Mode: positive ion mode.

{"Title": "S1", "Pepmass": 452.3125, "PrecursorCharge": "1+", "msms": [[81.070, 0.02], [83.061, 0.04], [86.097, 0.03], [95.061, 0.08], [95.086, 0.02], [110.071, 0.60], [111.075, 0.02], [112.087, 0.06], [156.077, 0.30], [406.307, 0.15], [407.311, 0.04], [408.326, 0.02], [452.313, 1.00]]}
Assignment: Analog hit: FA 18:2 amide of histidine | [M+H]+ | delta +34.0055 | +H2O2. Formula C24H41N3O5, [M+H]+. Likely change: two hydroxyls across a double bond. The link is tentative. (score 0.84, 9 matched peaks). RT = 207 s.
Annotated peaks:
  452.313 C24H42N3O5+ (precursor)
  406.307 C23H40N3O3+ (CH2O2 lost)
  156.077 C6H10N3O2+
  112.087 C5H10N3+
  110.071 C5H8N3+
  95.086 C7H11+
  95.061 C5H7N2+
  83.061 C4H7N2+
  81.070 C6H9+

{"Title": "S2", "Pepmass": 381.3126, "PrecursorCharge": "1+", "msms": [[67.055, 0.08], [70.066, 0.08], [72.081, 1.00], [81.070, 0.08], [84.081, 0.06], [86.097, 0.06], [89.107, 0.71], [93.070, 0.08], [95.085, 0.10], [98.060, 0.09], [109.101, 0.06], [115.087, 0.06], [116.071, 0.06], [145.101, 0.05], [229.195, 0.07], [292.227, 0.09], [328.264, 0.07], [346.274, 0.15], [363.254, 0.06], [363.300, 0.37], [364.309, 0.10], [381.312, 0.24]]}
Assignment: The ion is C22H41N2O3+. RT = 212 s.
Annotated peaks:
  381.312 C22H41N2O3+ (precursor)
  364.309 C22H40N2O2+•
  363.300 C22H39N2O2+ (H2O lost)
  346.274 C22H36NO2+ (H2O + NH3 lost)
  328.264 C22H34NO+ (2 H2O + NH3 lost)
  292.227 C18H30NO2+ (C4H11NO lost)
  145.101 C11H13+
  116.071 C5H10NO2+
  115.087 C5H11N2O+
  109.101 C8H13+
  98.060 C5H8NO+
  95.085 C7H11+
  93.070 C7H9+
  89.107 C4H13N2+
  86.097 C5H12N+
  84.081 C5H10N+
  81.070 C6H9+
  72.081 C4H10N+
  70.066 C4H8N+
  67.055 C5H7+

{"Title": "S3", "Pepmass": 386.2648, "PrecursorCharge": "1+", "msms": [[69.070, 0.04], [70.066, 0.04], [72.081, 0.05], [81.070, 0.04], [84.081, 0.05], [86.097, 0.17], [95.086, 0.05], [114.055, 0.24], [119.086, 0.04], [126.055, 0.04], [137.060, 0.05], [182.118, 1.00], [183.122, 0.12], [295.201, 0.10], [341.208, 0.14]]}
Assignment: C19H36N3O5+ fits the precursor and fragments; [M+H]+ of C19H35N3O5. Structure not assigned. RT = 209 s.
Annotated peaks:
  341.208 C17H29N2O5+ (C2H7N lost)
  295.201 C16H27N2O3+ (C3H9NO2 lost)
  182.118 C10H16NO2+
  137.060 C8H9O2+
  126.055 C6H8NO2+
  114.055 C5H8NO2+
  95.086 C7H11+
  86.097 C5H12N+
  84.081 C5H10N+
  72.081 C4H10N+
  70.066 C4H8N+

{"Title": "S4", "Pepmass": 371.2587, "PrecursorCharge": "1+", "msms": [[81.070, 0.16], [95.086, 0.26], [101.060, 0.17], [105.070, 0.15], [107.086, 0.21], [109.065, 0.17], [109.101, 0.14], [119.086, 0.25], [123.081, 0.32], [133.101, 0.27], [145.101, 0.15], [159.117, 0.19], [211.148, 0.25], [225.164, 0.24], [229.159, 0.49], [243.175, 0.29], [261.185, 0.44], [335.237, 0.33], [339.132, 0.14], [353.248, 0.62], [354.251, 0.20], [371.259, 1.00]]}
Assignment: Precursor ion composition C24H35O3+; no structure assigned. RT = 213 s.
Annotated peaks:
  371.259 C24H35O3+ (precursor)
  353.248 C24H33O2+ (H2O lost)
  335.237 C24H31O+ (2 H2O lost)
  261.185 C17H25O2+
  243.175 C17H23O+
  229.159 C16H21O+
  225.164 C17H21+
  211.148 C16H19+
  159.117 C12H15+
  145.101 C11H13+
  133.101 C10H13+
  123.081 C8H11O+
  119.086 C9H11+
  109.101 C8H13+
  109.065 C7H9O+
  107.086 C8H11+
  105.070 C8H9+
  101.060 C5H9O2+
  95.086 C7H11+
  81.070 C6H9+

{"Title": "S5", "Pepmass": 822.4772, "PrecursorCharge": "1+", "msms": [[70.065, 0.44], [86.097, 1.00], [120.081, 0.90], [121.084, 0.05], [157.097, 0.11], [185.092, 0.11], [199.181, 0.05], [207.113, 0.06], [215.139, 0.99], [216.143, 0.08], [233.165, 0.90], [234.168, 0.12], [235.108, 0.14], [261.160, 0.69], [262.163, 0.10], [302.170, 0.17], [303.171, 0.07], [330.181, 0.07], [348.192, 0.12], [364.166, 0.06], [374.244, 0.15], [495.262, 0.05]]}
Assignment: C43H64N7O9+; most likely C43H63N7O9 as [M+H]+. No structure assigned. RT = 205 s.
Annotated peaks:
  374.244 C21H32N3O3+
  364.166 C21H22N3O3+
  330.181 C18H24N3O3+
  303.171 C17H23N2O3+
  302.170 C13H24N3O5+
  261.160 C15H21N2O2+
  235.108 C12H15N2O3+
  233.165 C14H21N2O+
  215.139 C10H19N2O3+
  207.113 C11H15N2O2+
  199.181 C11H23N2O+
  185.092 C8H13N2O3+
  157.097 C7H13N2O2+
  86.097 C5H12N+
  70.065 C4H8N+

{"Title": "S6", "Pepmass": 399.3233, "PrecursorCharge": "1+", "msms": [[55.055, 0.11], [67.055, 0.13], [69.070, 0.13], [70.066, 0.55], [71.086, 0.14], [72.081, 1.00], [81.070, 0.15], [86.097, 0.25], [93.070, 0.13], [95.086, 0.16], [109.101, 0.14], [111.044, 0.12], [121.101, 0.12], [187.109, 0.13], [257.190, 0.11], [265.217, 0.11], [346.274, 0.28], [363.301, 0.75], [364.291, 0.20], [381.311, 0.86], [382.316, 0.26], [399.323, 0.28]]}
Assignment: C22H43N2O4+; most likely C22H42N2O4 as [M+H]+. No structure assigned. RT = 211 s.
Annotated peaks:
  399.323 C22H43N2O4+ (precursor)
  381.311 C22H41N2O3+ (H2O lost)
  363.301 C22H39N2O2+ (2 H2O lost)
  346.274 C22H36NO2+ (2 H2O + NH3 lost)
  265.217 C17H29O2+
  187.109 C8H15N2O3+
  121.101 C9H13+
  111.044 C6H7O2+
  109.101 C8H13+
  95.086 C7H11+
  93.070 C7H9+
  86.097 C5H12N+
  81.070 C6H9+
  72.081 C4H10N+
  71.086 C5H11+
  70.066 C4H8N+
  69.070 C5H9+
  67.055 C5H7+
  55.055 C4H7+

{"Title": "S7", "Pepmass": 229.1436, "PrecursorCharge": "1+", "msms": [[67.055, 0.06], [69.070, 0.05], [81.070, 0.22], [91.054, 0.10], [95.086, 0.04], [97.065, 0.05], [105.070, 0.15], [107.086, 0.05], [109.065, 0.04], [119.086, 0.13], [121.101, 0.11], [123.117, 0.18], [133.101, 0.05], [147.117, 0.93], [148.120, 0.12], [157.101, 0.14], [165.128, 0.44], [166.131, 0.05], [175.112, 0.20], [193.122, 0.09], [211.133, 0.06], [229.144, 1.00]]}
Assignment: [M+H]+ of C12H20O4. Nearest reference: FA 12:2;O2; the fit is partial. Belongs to fatty acid. RT = 210 s.
Annotated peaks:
  229.144 C12H21O4+ (precursor)
  193.122 C12H17O2+ (2 H2O lost)
  175.112 C12H15O+ (3 H2O lost)
  165.128 C11H17O+ (CH2O2 + H2O lost)
  157.101 C12H13+ (H8O4 lost)
  147.117 C11H15+ (CH6O4 lost)
  133.101 C10H13+ (C2H8O4 lost)
  123.117 C9H15+
  121.101 C9H13+
  119.086 C9H11+
  109.065 C7H9O+
  107.086 C8H11+
  105.070 C8H9+
  97.065 C6H9O+
  95.086 C7H11+
  91.054 C7H7+
  81.070 C6H9+
  69.070 C5H9+
  67.055 C5H7+

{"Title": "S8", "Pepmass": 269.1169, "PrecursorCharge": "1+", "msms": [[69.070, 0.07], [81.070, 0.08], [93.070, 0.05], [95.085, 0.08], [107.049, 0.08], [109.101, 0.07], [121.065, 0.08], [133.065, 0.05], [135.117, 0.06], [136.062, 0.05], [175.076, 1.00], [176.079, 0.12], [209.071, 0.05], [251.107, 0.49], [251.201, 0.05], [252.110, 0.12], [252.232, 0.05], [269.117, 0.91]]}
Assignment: The ion is C17H17O3+. RT = 212 s.
Annotated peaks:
  269.117 C17H17O3+ (precursor)
  251.107 C17H15O2+ (H2O lost)
  175.076 C11H11O2+ (C6H6O lost)
  133.065 C9H9O+
  121.065 C8H9O+
  107.049 C7H7O+
  95.085 C7H11+
  93.070 C7H9+
  81.070 C6H9+
  69.070 C5H9+

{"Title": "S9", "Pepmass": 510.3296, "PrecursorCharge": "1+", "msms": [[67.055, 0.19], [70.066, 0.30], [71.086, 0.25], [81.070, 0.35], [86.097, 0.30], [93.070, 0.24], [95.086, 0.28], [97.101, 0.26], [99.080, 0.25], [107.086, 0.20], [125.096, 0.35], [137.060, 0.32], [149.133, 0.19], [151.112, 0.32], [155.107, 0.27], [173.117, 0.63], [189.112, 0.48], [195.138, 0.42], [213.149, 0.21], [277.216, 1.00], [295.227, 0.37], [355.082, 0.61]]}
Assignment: The ion is C24H48NO10+. RT = 207 s.
Annotated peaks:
  277.216 C18H29O2+
  213.149 C12H21O3+
  195.138 C12H19O2+
  189.112 C9H17O4+
  173.117 C9H17O3+
  155.107 C9H15O2+
  151.112 C10H15O+
  149.133 C11H17+
  137.060 C8H9O2+
  125.096 C8H13O+
  107.086 C8H11+
  99.080 C6H11O+
  97.101 C7H13+
  95.086 C7H11+
  93.070 C7H9+
  81.070 C6H9+
  71.086 C5H11+
  67.055 C5H7+

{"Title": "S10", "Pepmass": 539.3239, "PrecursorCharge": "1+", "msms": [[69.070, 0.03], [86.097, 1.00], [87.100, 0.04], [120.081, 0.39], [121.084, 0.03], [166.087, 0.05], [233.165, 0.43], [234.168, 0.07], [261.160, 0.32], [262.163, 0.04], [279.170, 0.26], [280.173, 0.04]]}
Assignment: The ion is C30H43N4O5+. Class: Polypeptides. RT = 204 s.
Annotated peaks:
  279.170 C15H23N2O3+
  261.160 C15H21N2O2+
  233.165 C14H21N2O+
  166.087 C9H12NO2+
  86.097 C5H12N+

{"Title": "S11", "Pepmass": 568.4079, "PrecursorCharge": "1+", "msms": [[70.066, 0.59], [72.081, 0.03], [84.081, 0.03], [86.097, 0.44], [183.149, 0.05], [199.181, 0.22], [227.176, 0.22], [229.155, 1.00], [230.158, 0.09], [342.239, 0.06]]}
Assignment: C29H54N5O6+; most likely C29H53N5O6 as [M+H]+. No structure assigned. RT = 203 s.
Annotated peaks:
  342.239 C17H32N3O4+
  229.155 C11H21N2O3+
  227.176 C12H23N2O2+
  199.181 C11H23N2O+
  183.149 C10H19N2O+
  86.097 C5H12N+
  70.066 C4H8N+

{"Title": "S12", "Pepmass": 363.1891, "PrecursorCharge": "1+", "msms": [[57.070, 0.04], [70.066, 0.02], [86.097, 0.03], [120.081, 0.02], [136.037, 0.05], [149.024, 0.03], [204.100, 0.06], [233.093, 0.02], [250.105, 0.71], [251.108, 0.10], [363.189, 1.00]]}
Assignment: C17H28N2NaO5+; most likely C17H28N2O5 as [M+Na]+. No structure assigned. Class: Carboxylic acids and derivatives. RT = 208 s.
Annotated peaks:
  363.189 C17H28N2NaO5+ (precursor)
  250.105 C11H17NNaO4+
  204.100 C10H15NNaO2+
  149.024 C8H5O3+
  136.037 C5H7NNaO2+
  86.097 C5H12N+
  57.070 C4H9+

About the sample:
Species: Mus musculus
Acquired on: QExactive
Strain: DBA/2J
Material: feces
Time: 2 weeks
Dataset: Mouse Paroxetine administration
Repository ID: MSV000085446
